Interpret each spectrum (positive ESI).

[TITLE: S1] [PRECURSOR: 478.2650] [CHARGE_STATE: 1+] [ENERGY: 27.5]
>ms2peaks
55.0552: 5 <C4H7+>
69.0344: 10 <C4H5O+>
69.0708: 7 <C5H9+>
81.0343: 8 <C5H5O+>
81.0707: 11 <C6H9+>
83.0863: 6 <C6H11+>
85.0291: 25 <C4H5O2+>
87.0084: 9 <C3H3O3+>
93.0704: 10 <C7H9+>
95.0862: 25 <C7H11+>
97.0289: 8 <C5H5O2+>
97.1017: 4 <C7H13+>
99.0445: 5 <C5H7O2+>
99.0810: 7 <C6H11O+>
105.0188: 16 <C3H5O4+>
105.0705: 5 <C8H9+>
107.0860: 26 <C8H11+>
109.0288: 7 <C6H5O2+>
109.1017: 7 <C8H13+>
121.1015: 43 <C9H13+>
127.0393: 15 <C6H7O3+>
135.1173: 15 <C10H15+>
137.1326: 5 <C10H17+>
145.0496: 8 <C6H9O4+>
177.1640: 100 <C13H21+>
195.1745: 20 <C13H23O+>
213.1855: 18 <C13H25O2+>
231.0502: 6 <C9H11O7+>
//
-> C22H40NO10+; most likely C22H36O10 as [M+NH4]+. No structure assigned.

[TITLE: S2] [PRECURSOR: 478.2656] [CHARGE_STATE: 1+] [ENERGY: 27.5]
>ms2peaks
55.0187: 6 <C3H3O+>
55.0551: 9 <C4H7+>
69.0344: 34 <C4H5O+>
69.0708: 21 <C5H9+>
79.0549: 7 <C6H7+>
81.0343: 23 <C5H5O+>
81.0706: 16 <C6H9+>
83.0861: 8 <C6H11+>
85.0291: 84 <C4H5O2+>
87.0084: 42 <C3H3O3+>
93.0705: 13 <C7H9+>
95.0861: 27 <C7H11+>
97.0290: 22 <C5H5O2+>
99.0446: 12 <C5H7O2+>
105.0188: 77 <C3H5O4+>
107.0860: 30 <C8H11+>
109.0290: 30 <C6H5O2+>
109.1017: 11 <C8H13+>
121.1016: 48 <C9H13+>
127.0393: 62 <C6H7O3+>
135.1173: 10 <C10H15+>
145.0499: 21 <C6H9O4+>
159.0293: 9 <C6H7O5+>
177.1640: 100 <C13H21+>
195.1748: 47 <C13H23O+>
213.1853: 11 <C13H25O2+>
231.0499: 28 <C9H11O7+>
249.0604: 16 <C9H13O8+>
//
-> C22H40NO10+; most likely C22H36O10 as [M+NH4]+. No structure assigned.

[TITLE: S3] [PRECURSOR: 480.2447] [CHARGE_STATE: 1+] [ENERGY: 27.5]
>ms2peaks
67.0550: 11 <C5H7+>
69.0342: 7 <C4H5O+>
69.0708: 8 <C5H9+>
79.0549: 12 <C6H7+>
81.0707: 15 <C6H9+>
85.0290: 12 <C4H5O2+>
91.0549: 11 <C7H7+>
93.0705: 21 <C7H9+>
95.0497: 5 <C6H7O+>
95.0862: 24 <C7H11+>
97.0290: 6 <C5H5O2+>
97.0653: 12 <C6H9O+>
105.0704: 15 <C8H9+>
107.0861: 19 <C8H11+>
119.0860: 14 <C9H11+>
121.1014: 9 <C9H13+>
123.0807: 7 <C8H11O+>
125.0599: 25 <C7H9O2+>
127.0393: 6 <C6H7O3+>
135.1170: 25 <C10H15+>
145.1015: 17 <C11H13+>
147.1171: 15 <C11H15+>
163.1118: 35 <C11H15O+>
181.1223: 10 <C11H17O2+>
197.1538: 7 <C12H21O2+>
227.1279: 47 <C12H19O4+>
283.1542: 100 <C15H23O5+ (C6H15NO6 lost)>
409.1873: 9 <C21H29O8+ (H9NO3 lost)>
//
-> C21H38NO11+; most likely C21H34O11 as [M+NH4]+. No structure assigned.

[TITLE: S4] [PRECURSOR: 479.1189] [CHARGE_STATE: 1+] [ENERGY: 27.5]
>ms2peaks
61.0293: 6
85.0291: 6 <C4H5O2+>
91.0396: 4
97.0290: 3 <C5H5O2+>
153.0184: 7 <C7H5O4+>
229.0501: 3 <C13H9O4+>
274.0472: 4
285.0394: 4 <C15H9O6+ (C7H14O6 lost)>
302.0422: 12 <C15H10O7+•>
317.0658: 100 <C16H13O7+ (C6H10O5 lost)>
//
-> Putatively Isorhamnetin-3-O-glucoside (C22H22O12, [M+H]+): COc1cc(-c2oc3cc(O)cc(O)c3c(=O)c2OC2OC(CO)C(O)C(O)C2O)ccc1O Stereochemistry is not determined. Class: Phenylpropanoids and polyketides > Flavonoids.

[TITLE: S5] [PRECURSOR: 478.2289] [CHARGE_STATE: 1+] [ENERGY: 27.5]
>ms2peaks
69.0344: 29 <C4H5O+>
79.0550: 35 <C6H7+>
81.0343: 20 <C5H5O+>
83.0499: 12 <C5H7O+>
85.0291: 85 <C4H5O2+>
87.0084: 34 <C3H3O3+>
91.0549: 8 <C7H7+>
93.0705: 36 <C7H9+>
97.0290: 24 <C5H5O2+>
99.0447: 10 <C5H7O2+>
105.0188: 48 <C3H5O4+>
107.0497: 9 <C7H7O+>
107.0859: 14 <C8H11+>
109.0289: 28 <C6H5O2+>
125.0601: 15 <C7H9O2+>
127.0393: 57 <C6H7O3+>
133.1014: 9 <C10H13+>
135.1171: 90 <C10H15+>
139.0755: 10 <C8H11O2+>
145.0497: 19 <C6H9O4+>
147.0443: 26 <C9H7O2+>
148.0476: 18
149.1325: 8 <C11H17+>
159.0291: 10 <C6H7O5+>
177.1278: 15 <C12H17O+>
195.1383: 100 <C12H19O2+>
213.0562: 8
231.0499: 22 <C9H11O7+>
//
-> C21H36NO11+; most likely C21H32O11 as [M+NH4]+. No structure assigned.
Structure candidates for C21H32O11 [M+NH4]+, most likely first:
- CCC=CCC1C(CC(=O)O)CCC1OC1OC(COC(=O)CC(=O)O)C(O)C(O)C1O (in silico): 0.12
- something else: 0.88

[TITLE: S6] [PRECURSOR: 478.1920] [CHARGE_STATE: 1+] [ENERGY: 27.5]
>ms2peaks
69.0344: 12 <C4H5O+>
72.0816: 5
79.0550: 5 <C6H7+>
81.0342: 9 <C5H5O+>
85.0291: 32 <C4H5O2+>
87.0083: 11 <C3H3O3+>
95.0497: 6 <C6H7O+>
97.0290: 11 <C5H5O2+>
99.0444: 5 <C5H7O2+>
105.0187: 7 <C3H5O4+>
105.0704: 7 <C8H9+>
107.0496: 19 <C7H7O+>
109.0288: 11 <C6H5O2+>
127.0392: 17 <C6H7O3+>
135.0806: 7 <C9H11O+>
145.0495: 9 <C6H9O4+>
159.0289: 6 <C6H7O5+>
163.0755: 20 <C10H11O2+>
167.0704: 50 <C9H11O3+>
195.1017: 19 <C11H15O3+>
213.1122: 100 <C11H17O4+>
262.1797: 4
280.1910: 7 <C16H26NO3+ (C4H6O9 lost)>
298.2012: 21 <C16H28NO4+ (C4H4O8 lost)>
303.1230: 5 <C17H19O5+ (C3H13NO7 lost)>
316.2119: 16 <C16H30NO5+ (C4H2O7 lost)>
317.0661: 5
321.1336: 8 <C17H21O6+ (C3H11NO6 lost)>
//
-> Ion formula C20H32NO12+; adduct and structure open.

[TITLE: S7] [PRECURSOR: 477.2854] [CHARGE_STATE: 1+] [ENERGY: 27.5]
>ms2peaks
55.0552: 51 <C4H7+>
67.0551: 42 <C5H7+>
69.0708: 12 <C5H9+>
79.0550: 55 <C6H7+>
81.0343: 15 <C5H5O+>
81.0706: 39 <C6H9+>
83.0863: 28 <C6H11+>
91.0549: 29 <C7H7+>
93.0705: 27 <C7H9+>
95.0497: 19 <C6H7O+>
95.0861: 21 <C7H11+>
97.1018: 43 <C7H13+>
105.0704: 24 <C8H9+>
107.0497: 29 <C7H7O+>
107.0860: 28 <C8H11+>
117.0703: 15 <C9H9+>
119.0861: 14 <C9H11+>
121.0652: 24 <C8H9O+>
125.0965: 35 <C8H13O+>
145.0650: 20 <C10H9O+>
189.1124: 21 <C9H17O4+>
273.1491: 18 <C17H21O3+>
349.2168: 23 <C24H29O2+ (C3H12O5 lost)>
367.2274: 58 <C24H31O3+ (C3H10O4 lost)>
385.2378: 100 <C24H33O4+ (C3H8O3 lost)>
403.2481: 23 <C24H35O5+ (C3H6O2 lost)>
459.2746: 83 <C27H39O6+ (H2O lost)>
477.2855: 54 <precursor>
//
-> Ion formula C27H41O7+; adduct and structure open.

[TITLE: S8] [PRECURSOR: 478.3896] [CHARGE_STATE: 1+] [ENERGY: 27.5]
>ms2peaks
109.1018: 4
137.0962: 9 <C9H13O+>
165.0912: 100 <C10H13O2+>
205.1226: 3
443.3525: 15 <C29H47O3+ (H2O + NH3 lost)>
//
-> Ion formula C29H52NO4+; adduct and structure open. Likely class: Prenol lipids.

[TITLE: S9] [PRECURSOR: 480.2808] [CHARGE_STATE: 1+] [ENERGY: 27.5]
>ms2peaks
55.0552: 9 <C4H7+>
67.0551: 20 <C5H7+>
71.0500: 5 <C4H7O+>
72.0816: 47 <C4H10N+>
79.0549: 22 <C6H7+>
81.0343: 6 <C5H5O+>
81.0706: 25 <C6H9+>
83.0498: 6 <C5H7O+>
85.0292: 11 <C4H5O2+>
91.0548: 24 <C7H7+>
93.0705: 18 <C7H9+>
95.0496: 7 <C6H7O+>
95.0861: 7 <C7H11+>
97.0654: 9 <C6H9O+>
105.0704: 20 <C8H9+>
107.0497: 6 <C7H7O+>
107.0859: 12 <C8H11+>
119.0859: 12 <C9H11+>
121.1017: 7 <C9H13+>
131.0860: 5 <C10H11+>
133.1014: 11 <C10H13+>
147.1169: 19 <C11H15+>
157.1009: 5 <C12H13+>
175.1119: 7 <C12H15O+>
264.1964: 13
282.2064: 22 <C16H28NO3+ (C6H14O7 lost)>
300.2170: 99 <C16H30NO4+ (C6H12O6 lost)>
318.2276: 100 <C16H32NO5+ (C6H10O5 lost)>
//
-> C22H42NO10+; most likely C22H41NO10 as [M+H]+. No structure assigned. Likely class: Fatty Acyls.

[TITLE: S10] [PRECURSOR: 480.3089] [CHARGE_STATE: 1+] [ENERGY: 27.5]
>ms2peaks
55.0552: 11 <C4H7+>
57.0345: 5 <C3H5O+>
57.0709: 5 <C4H9+>
67.0551: 9 <C5H7+>
69.0708: 16 <C5H9+>
79.0550: 4 <C6H7+>
81.0706: 11 <C6H9+>
83.0862: 12 <C6H11+>
93.0705: 6 <C7H9+>
95.0861: 12 <C7H11+>
97.1018: 7 <C7H13+>
107.0857: 4
109.1015: 5 <C8H13+>
121.1015: 6 <C9H13+>
135.1170: 4 <C10H15+>
339.2896: 100 <C21H39O3+ (C2H8NO4P lost)>
//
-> Level 3: LPE 18:1 | C23H46NO7P | [M+H]+.

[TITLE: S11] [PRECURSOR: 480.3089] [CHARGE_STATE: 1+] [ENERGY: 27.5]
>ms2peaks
55.0552: 11 <C4H7+>
57.0345: 5 <C3H5O+>
57.0709: 5 <C4H9+>
67.0551: 9 <C5H7+>
69.0708: 16 <C5H9+>
79.0550: 4 <C6H7+>
81.0706: 11 <C6H9+>
83.0862: 12 <C6H11+>
93.0705: 6 <C7H9+>
95.0861: 12 <C7H11+>
97.1018: 7 <C7H13+>
107.0857: 4
109.1015: 5 <C8H13+>
121.1015: 6 <C9H13+>
135.1170: 4 <C10H15+>
339.2896: 100 <C21H39O3+ (C2H8NO4P lost)>
//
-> LPE 18:1, C23H46NO7P, [M+H]+; lysophosphatidylethanolamine by its class-specific fragments.

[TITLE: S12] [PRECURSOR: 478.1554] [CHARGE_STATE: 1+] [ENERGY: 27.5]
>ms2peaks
53.0396: 5 <C4H5+>
55.0187: 4
57.0344: 3
69.0344: 16 <C4H5O+>
73.0293: 5 <C3H5O2+>
81.0343: 17 <C5H5O+>
81.0707: 4 <C6H9+>
85.0291: 46 <C4H5O2+>
87.0084: 17 <C3H3O3+>
97.0290: 20 <C5H5O2+>
99.0447: 9 <C5H7O2+>
105.0188: 14 <C3H5O4+>
108.0449: 6
109.0289: 18 <C6H5O2+>
109.0655: 7 <C7H9O+>
126.0552: 3
127.0393: 30 <C6H7O3+>
139.0394: 4 <C7H7O3+>
145.0498: 16 <C6H9O4+>
154.0627: 29 <C8H10O3+•>
159.0288: 10 <C6H7O5+>
169.0865: 3
181.0498: 52 <C9H9O4+>
213.0761: 100 <C10H13O5+>
228.1379: 9 <C15H18NO+>
231.0495: 7
237.1438: 16
246.1494: 62 <C15H20NO2+>
//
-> Ion formula C19H28NO13+; adduct and structure open. Likely class: Tannins.

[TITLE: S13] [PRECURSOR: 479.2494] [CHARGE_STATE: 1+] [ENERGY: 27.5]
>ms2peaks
53.0395: 5 <C4H5+>
55.0187: 6 <C3H3O+>
57.0344: 5 <C3H5O+>
61.0292: 6 <C2H5O2+>
69.0343: 37 <C4H5O+>
69.0707: 4 <C5H9+>
70.0660: 6
81.0342: 21 <C5H5O+>
85.0291: 90 <C4H5O2+>
87.0083: 46 <C3H3O3+>
95.0863: 5 <C7H11+>
97.0290: 25 <C5H5O2+>
99.0446: 9 <C5H7O2+>
105.0187: 59 <C3H5O4+>
107.0860: 6 <C8H11+>
109.0289: 30 <C6H5O2+>
109.1016: 5 <C8H13+>
121.1014: 13 <C9H13+>
127.0393: 64 <C6H7O3+>
135.1170: 6 <C10H15+>
139.1117: 4 <C9H15O+>
145.0497: 21 <C6H9O4+>
151.0392: 100 <C8H7O3+>
159.0288: 7 <C6H7O5+>
177.1640: 17 <C13H21+>
195.1746: 16 <C13H23O+>
213.0398: 4 <C9H9O6+>
231.0502: 19 <C9H11O7+>
//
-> Ion formula C22H39O11+; adduct and structure open.

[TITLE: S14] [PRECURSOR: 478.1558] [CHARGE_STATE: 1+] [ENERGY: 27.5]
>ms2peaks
55.0552: 3
61.0294: 4
69.0343: 10 <C4H5O+>
81.0342: 11 <C5H5O+>
81.0706: 4
85.0291: 25 <C4H5O2+>
87.0084: 8 <C3H3O3+>
97.0290: 12 <C5H5O2+>
99.0446: 5 <C5H7O2+>
105.0187: 10 <C3H5O4+>
106.0292: 5
109.0288: 12 <C6H5O2+>
124.0396: 12
127.0393: 19 <C6H7O3+>
145.0496: 10 <C6H9O4+>
154.0625: 15 <C8H10O3+•>
159.0287: 5 <C6H7O5+>
165.0551: 4
181.0496: 26 <C9H9O4+>
193.0497: 13 <C10H9O4+>
213.0759: 63 <C10H13O5+>
228.1387: 11 <C15H18NO+>
231.0501: 4
237.1438: 23
246.1491: 100 <C15H20NO2+>
268.0823: 11 <C12H14NO6+>
316.2485: 5
460.1257: 4
//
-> Ion formula C19H28NO13+; adduct and structure open. Likely class: Tannins.

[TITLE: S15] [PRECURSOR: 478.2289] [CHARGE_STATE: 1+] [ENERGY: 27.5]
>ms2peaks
69.0343: 30 <C4H5O+>
79.0550: 34 <C6H7+>
81.0342: 17 <C5H5O+>
81.0706: 8 <C6H9+>
83.0499: 10 <C5H7O+>
85.0291: 74 <C4H5O2+>
87.0083: 32 <C3H3O3+>
91.0548: 11 <C7H7+>
93.0705: 32 <C7H9+>
97.0290: 25 <C5H5O2+>
99.0446: 10 <C5H7O2+>
105.0187: 46 <C3H5O4+>
107.0496: 12 <C7H7O+>
107.0860: 14 <C8H11+>
109.0288: 26 <C6H5O2+>
119.0495: 10 <C8H7O+>
125.0600: 15 <C7H9O2+>
127.0393: 49 <C6H7O3+>
133.1013: 12 <C10H13+>
135.1170: 87 <C10H15+>
139.0755: 10 <C8H11O2+>
145.0496: 24 <C6H9O4+>
147.0442: 34 <C9H7O2+>
148.0474: 21
159.0289: 8 <C6H7O5+>
177.1278: 17 <C12H17O+>
195.1381: 100 <C12H19O2+>
231.0499: 24 <C9H11O7+>
//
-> C21H36NO11+; most likely C21H32O11 as [M+NH4]+. No structure assigned.
Structure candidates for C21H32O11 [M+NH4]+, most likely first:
- CCC=CCC1C(CC(=O)O)CCC1OC1OC(COC(=O)CC(=O)O)C(O)C(O)C1O (in silico): 0.12
- something else: 0.88

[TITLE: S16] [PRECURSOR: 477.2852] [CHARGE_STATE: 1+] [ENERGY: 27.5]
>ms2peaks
55.0552: 55 <C4H7+>
67.0551: 46 <C5H7+>
79.0550: 47 <C6H7+>
81.0707: 34 <C6H9+>
83.0863: 26 <C6H11+>
91.0549: 27 <C7H7+>
93.0705: 26 <C7H9+>
95.0497: 18 <C6H7O+>
95.0862: 14 <C7H11+>
97.1018: 46 <C7H13+>
105.0704: 20 <C8H9+>
107.0497: 30 <C7H7O+>
107.0860: 25 <C8H11+>
109.1017: 15 <C8H13+>
117.0702: 14 <C9H9+>
121.0652: 23 <C8H9O+>
125.0964: 36 <C8H13O+>
131.0858: 17 <C10H11+>
135.0807: 15 <C9H11O+>
145.0650: 17 <C10H9O+>
189.1122: 21 <C9H17O4+>
273.1484: 20 <C17H21O3+>
349.2165: 18 <C24H29O2+ (C3H12O5 lost)>
367.2267: 58 <C24H31O3+ (C3H10O4 lost)>
385.2375: 100 <C24H33O4+ (C3H8O3 lost)>
403.2480: 26 <C24H35O5+ (C3H6O2 lost)>
459.2745: 80 <C27H39O6+ (H2O lost)>
477.2848: 55 <precursor>
//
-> Ion formula C27H41O7+; adduct and structure open.

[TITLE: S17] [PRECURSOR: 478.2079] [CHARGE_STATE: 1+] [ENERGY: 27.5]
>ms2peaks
61.0292: 2
69.0344: 7 <C4H5O+>
70.0660: 3 <C4H8N+>
81.0343: 3 <C5H5O+>
84.0815: 2
85.0291: 9 <C4H5O2+>
91.0548: 2
97.0289: 5 <C5H5O2+>
115.0547: 3 <C9H7+>
116.0712: 2
123.0444: 26 <C7H7O2+>
127.0395: 3 <C6H7O3+>
137.0598: 8 <C8H9O2+>
141.0006: 5
143.0493: 13 <C10H7O+>
161.0604: 4 <C10H9O2+>
163.0394: 3 <C9H7O3+>
175.0756: 12 <C11H11O2+>
177.0786: 7 <C10H11NO2+•>
192.1021: 62 <C11H14NO2+>
207.0807: 2
225.0918: 2
253.0863: 2 <C16H13O3+>
285.1123: 10 <C17H17O4+ (C7H15NO5 lost)>
298.2019: 2
316.1544: 27 <C18H22NO4+ (C6H10O5 lost)>
478.2076: 100 <precursor>
//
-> C24H32NO9+; most likely C24H31NO9 as [M+H]+. No structure assigned. Likely class: Isoquinolines and derivatives.

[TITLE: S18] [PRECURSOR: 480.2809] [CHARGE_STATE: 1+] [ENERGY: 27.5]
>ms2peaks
55.0552: 10 <C4H7+>
61.0293: 7 <C2H5O2+>
67.0551: 15 <C5H7+>
69.0343: 34 <C4H5O+>
69.0706: 8 <C5H9+>
81.0342: 21 <C5H5O+>
81.0707: 37 <C6H9+>
83.0862: 12 <C6H11+>
85.0291: 100 <C4H5O2+>
87.0083: 50 <C3H3O3+>
95.0861: 49 <C7H11+>
97.0290: 35 <C5H5O2+>
97.1018: 13 <C7H13+>
99.0445: 13 <C5H7O2+>
105.0188: 90 <C3H5O4+>
109.0289: 27 <C6H5O2+>
109.1016: 56 <C8H13+>
123.1172: 64 <C9H15+>
127.0393: 75 <C6H7O3+>
137.1329: 19 <C10H17+>
145.0497: 39 <C6H9O4+>
159.0290: 10 <C6H7O5+>
179.1796: 50 <C13H23+>
197.1903: 45 <C13H25O+>
227.1280: 7 <C12H19O4+>
231.0500: 34 <C9H11O7+>
249.0609: 23 <C9H13O8+>
283.1541: 16
//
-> C22H42NO10+; most likely C22H38O10 as [M+NH4]+. No structure assigned.

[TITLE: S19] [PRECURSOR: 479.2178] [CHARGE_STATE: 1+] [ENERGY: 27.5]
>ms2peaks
56.0504: 78 <C3H6N+>
58.0661: 14 <C3H8N+>
61.0116: 47 <C2H5S+>
74.0609: 100 <C3H8NO+>
84.0451: 10 <C4H6NO+>
86.0972: 39 <C5H12N+>
104.0534: 83 <C4H10NS+>
108.0449: 7 <C6H6NO+>
126.0552: 23 <C6H8NO2+>
132.1022: 25 <C6H14NO2+>
144.0658: 20 <C6H10NO3+>
156.0480: 7 <C7H10NOS+>
174.0587: 23 <C7H12NO2S+>
187.1446: 12 <C9H19N2O2+>
189.0875: 14 <C7H13N2O4+>
197.1291: 8 <C10H17N2O2+>
201.0697: 22
215.1394: 50 <C10H19N2O3+>
217.0823: 20 <C8H13N2O5+>
219.0804: 19
233.1499: 88 <C10H21N2O4+>
247.0750: 53
317.0658: 11
330.1118: 9 <C13H20N3O5S+ (C6H15NO3 lost)>
330.1661: 19 <C14H24N3O6+ (C5H11NO2S lost)>
348.1223: 38 <C13H22N3O6S+ (C6H13NO2 lost)>
443.1973: 8 <C19H31N4O6S+ (2 H2O lost)>
461.2066: 21 <C19H33N4O7S+ (H2O lost)>
//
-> C19H35N4O8S+; most likely C19H34N4O8S as [M+H]+. No structure assigned.
Structure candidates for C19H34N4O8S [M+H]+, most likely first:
- CSCCC(N)C(=O)NC(CC(=O)O)C(=O)NC(C(=O)NC(CC(C)C)C(=O)O)C(C)O (in silico): 0.13
- CCC(C)C(NC(=O)C(NC(=O)C(CC(=O)O)NC(=O)C(N)CCSC)C(C)O)C(=O)O (in silico): 0.04
- something else: 0.83

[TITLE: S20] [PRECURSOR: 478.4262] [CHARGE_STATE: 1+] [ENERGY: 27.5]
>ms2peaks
55.0550: 25 <C4H7+>
67.0549: 33 <C5H7+>
69.0706: 42 <C5H9+>
79.0548: 32 <C6H7+>
81.0707: 100 <C6H9+>
83.0859: 17 <C6H11+>
93.0704: 57 <C7H9+>
95.0861: 72 <C7H11+>
97.1015: 14 <C7H13+>
105.0702: 48 <C8H9+>
107.0860: 56 <C8H11+>
109.1018: 82 <C8H13+>
119.0857: 45 <C9H11+>
121.1015: 51 <C9H13+>
123.1170: 34 <C9H15+>
127.1119: 26 <C8H15O+>
133.1014: 18 <C10H13+>
135.1169: 46 <C10H15+>
137.1328: 17 <C10H17+>
145.1012: 23 <C11H13+>
147.1170: 33 <C11H15+>
159.1162: 25
161.1329: 21 <C12H17+>
173.1335: 15 <C13H17+>
189.1638: 18 <C14H21+>
203.1802: 14 <C15H23+>
215.1789: 15
217.1945: 15
//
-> C30H56NO3+; most likely C30H52O3 as [M+NH4]+. No structure assigned. Likely class: Prenol lipids.
Structure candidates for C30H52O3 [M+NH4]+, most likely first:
- Protopanaxadiol, CC(C)=CCCC(C)(O)C1CCC2(C)C1C(O)CC1C3(C)CCC(O)C(C)(C)C3CCC12C: 0.16
- Cycloartane-3,24,25-triol, CC(CCC(O)C(C)(C)O)C1CCC2(C)C3CCC4C(C)(C)C(O)CCC45CC35CCC12C: 0.06
- CC(=CCCC=C(C)CCC1C2(C)CCC(O2)C1(C)C)CCC=C(C)CCC(O)C(C)(C)O: 0.04
- Panaxadiol, CC1(C)CCCC(C)(C2CCC3(C)C2C(O)CC2C4(C)CCC(O)C(C)(C)C4CCC23C)O1: 0.04
- something else: 0.70

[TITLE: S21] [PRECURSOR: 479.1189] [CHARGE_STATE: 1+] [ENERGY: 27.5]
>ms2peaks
153.0184: 8 <C7H5O4+>
274.0474: 5
285.0397: 3 <C15H9O6+ (C7H14O6 lost)>
302.0424: 15 <C15H10O7+•>
317.0658: 100 <C16H13O7+ (C6H10O5 lost)>
//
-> [M+H]+, C22H22O12, COc1cc(-c2oc3cc(O)cc(O)c3c(=O)c2OC2OC(CO)C(O)C(O)C2O)ccc1O, Isorhamnetin-3-O-glucoside [level 2] A positional isomer or stereoisomer could give the same spectrum. Class: Phenylpropanoids and polyketides / Flavonoids.

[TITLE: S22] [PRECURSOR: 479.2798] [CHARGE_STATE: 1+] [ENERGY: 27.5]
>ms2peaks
69.0706: 32 <C5H9+>
81.0707: 49 <C6H9+>
95.0862: 42 <C7H11+>
131.0494: 20 <C9H7O+>
137.0599: 86 <C8H9O2+>
137.1330: 28 <C10H17+>
145.0651: 22 <C10H9O+>
151.0756: 31 <C9H11O2+>
163.0759: 20 <C10H11O2+>
175.0758: 39 <C11H11O2+>
177.0911: 39 <C11H13O2+>
189.0910: 30 <C12H13O2+>
191.1071: 20 <C12H15O2+>
201.0914: 40 <C13H13O2+>
203.1073: 21 <C13H15O2+>
219.1016: 20 <C13H15O3+>
240.0786: 17 <C15H12O3+•>
271.0964: 52 <C16H15O4+>
283.0965: 35 <C17H15O4+ (C13H24O lost)>
284.1048: 21 <C17H16O4+•>
309.1133: 26 <C19H17O4+ (C11H22O lost)>
337.1435: 32 <C21H21O4+ (C9H18O lost)>
339.2900: 25
355.1542: 100 <C21H23O5+ (C9H16 lost)>
419.2226: 25 <C27H31O4+ (C3H8O lost)>
433.2361: 33
461.2688: 85 <C30H37O4+ (H2O lost)>
479.2783: 48 <precursor>
//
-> Ion formula probably C30H39O5+.

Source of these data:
Source given for the study: Zanthoxylum armatum
Instrument: Q Exactive
Title: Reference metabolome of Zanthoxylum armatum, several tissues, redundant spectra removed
